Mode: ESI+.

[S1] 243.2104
peaks = [(95.085,18,"C7H11+"),(107.085,10),(109.101,16,"C8H13+"),(119.085,32,"C9H11+"),(121.101,21,"C9H13+"),(123.117,8),(131.085,11,"C10H11+"),(133.101,24,"C10H13+"),(135.117,16,"C10H15+"),(145.101,72,"C11H13+ loss of C7H14"),(147.117,24,"C11H15+ loss of C7H12"),(149.132,12,"C11H17+ loss of C7H10"),(159.117,111,"C12H15+ loss of C6H12"),(161.132,22,"C12H17+ loss of C6H10"),(173.132,102,"C13H17+ loss of C5H10"),(175.148,6),(187.148,250,"C14H19+ loss of C4H8"),(200.156,9),(201.164,74,"C15H21+ loss of C3H6"),(215.180,11,"C16H23+ loss of C2H4"),(228.093,32),(243.210,1000,"C18H27+ precursor")]
Annotation: Ion formula C18H27+; adduct and structure open. (p = 1.00). It comes off at 17.9 min.
Chance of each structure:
- CC(=CCO)C1=CC2=C(CCCC1)CCCC2(C)C as [M+H-H2O]+, p=0.06
- CC1=CCC2(O)C(C)(C)C3CC1C2(C)CC3=C(C)C as [M+H-H2O]+, p=0.04
- C=C1C=C2CCC3CCCC2(C3C)C2C1C2(C)C as [M+H]+, p=0.03
- not listed, p=0.87

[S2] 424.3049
peaks = [(88.039,329,"C3H6NO2+"),(89.059,991),(101.096,263,"C6H13O+"),(102.055,186,"C4H8NO2+"),(105.070,443,"C8H9+"),(107.070,857,"C4H11O3+"),(119.085,236,"C9H11+"),(133.101,386,"C10H13+"),(135.117,522,"C10H15+"),(145.101,782,"C11H13+"),(159.117,306,"C12H15+"),(161.132,790,"C12H17+"),(163.133,804,"C8H19O3+"),(173.132,175,"C13H17+"),(175.148,893,"C13H19+"),(192.138,164,"C12H18NO+"),(193.159,348,"C13H21O+"),(201.164,948,"C15H21+"),(219.174,275,"C15H23O+"),(244.169,813),(262.180,925,"C16H24NO2+"),(306.206,1000,"C18H28NO3+")]
Annotation: Ion formula C24H42NO5+; adduct and structure open. (p = 0.98). It comes off at 17.7 min.

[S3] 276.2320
peaks = [(94.065,44,"C6H8N+"),(136.112,22),(192.138,1000,"C12H18NO+ loss of C6H12"),(234.185,478,"C15H24NO+ loss of C3H6"),(276.232,176,"C18H30NO+ precursor")]
Annotation: C18H30NO+; most likely C18H29NO as [M+H]+. No structure assigned. (p = 0.99). It comes off at 18.5 min.
Chance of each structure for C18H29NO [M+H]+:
- N-[2,6-di(propan-2-yl)phenyl]hexanamide, CCCCCC(=O)Nc1c(C(C)C)cccc1C(C)C, p=0.43
- N-(4-propan-2-ylphenyl)nonanamide, CCCCCCCCC(=O)Nc1ccc(C(C)C)cc1, p=0.07
- not listed, p=0.50

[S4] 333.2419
peaks = [(93.069,131,"C7H9+"),(95.085,345,"C7H11+"),(107.085,234,"C8H11+"),(109.064,202,"C7H9O+"),(109.101,172,"C8H13+"),(119.085,345,"C9H11+"),(121.101,260,"C9H13+"),(123.080,133,"C8H11O+"),(133.101,145,"C10H13+"),(135.080,542,"C9H11O+"),(137.096,509,"C9H13O+"),(147.117,143,"C11H15+"),(149.096,153,"C10H13O+"),(149.132,136,"C11H17+"),(159.117,219,"C12H15+"),(161.132,128,"C12H17+"),(177.127,221,"C12H17O+"),(195.138,212),(199.148,139,"C15H19+"),(257.189,176,"C18H25O+ loss of C3H8O2"),(315.232,159,"C21H31O2+ loss of H2O"),(333.241,1000,"C21H33O3+ precursor")]
Annotation: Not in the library, but it fragments like medrysone (CC(=O)C1CCC2C3CC(C)=C4CC(=O)CCC4(C)C3C(O)CC12C) offset by -12.0000 = -C. That gives C21H32O3 ([M+H]+). The scaffold is a hypothesis. It comes off at 18.4 min.

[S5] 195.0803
peaks = [(89.059,15),(105.033,45,"C7H5O+ loss of C7H6"),(149.096,6),(152.062,47,"C12H8+•"),(153.070,27,"C12H9+ loss of C2H2O"),(165.070,53,"C13H9+ loss of CH2O"),(166.078,19),(167.085,347,"C13H11+ loss of CO"),(177.070,25,"C14H9+ loss of H2O"),(178.077,18),(180.093,15),(181.065,47,"C13H9O+ loss of CH2"),(193.066,5),(195.080,1000,"C14H11O+ precursor")]
Annotation: Ion formula C14H11O+; adduct and structure open. (p = 1.00). It comes off at 18.4 min.

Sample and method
Source given for the study: environmental samples
Mass spectrometer: Q Exactive
Study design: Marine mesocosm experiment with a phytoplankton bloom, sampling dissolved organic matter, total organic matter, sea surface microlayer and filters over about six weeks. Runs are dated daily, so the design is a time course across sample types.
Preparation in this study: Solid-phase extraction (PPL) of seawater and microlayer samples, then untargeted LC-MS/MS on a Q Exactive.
Material: filter
Extract: solid-phase extraction (PPL)
Setting: seaspray mesocosm
Study: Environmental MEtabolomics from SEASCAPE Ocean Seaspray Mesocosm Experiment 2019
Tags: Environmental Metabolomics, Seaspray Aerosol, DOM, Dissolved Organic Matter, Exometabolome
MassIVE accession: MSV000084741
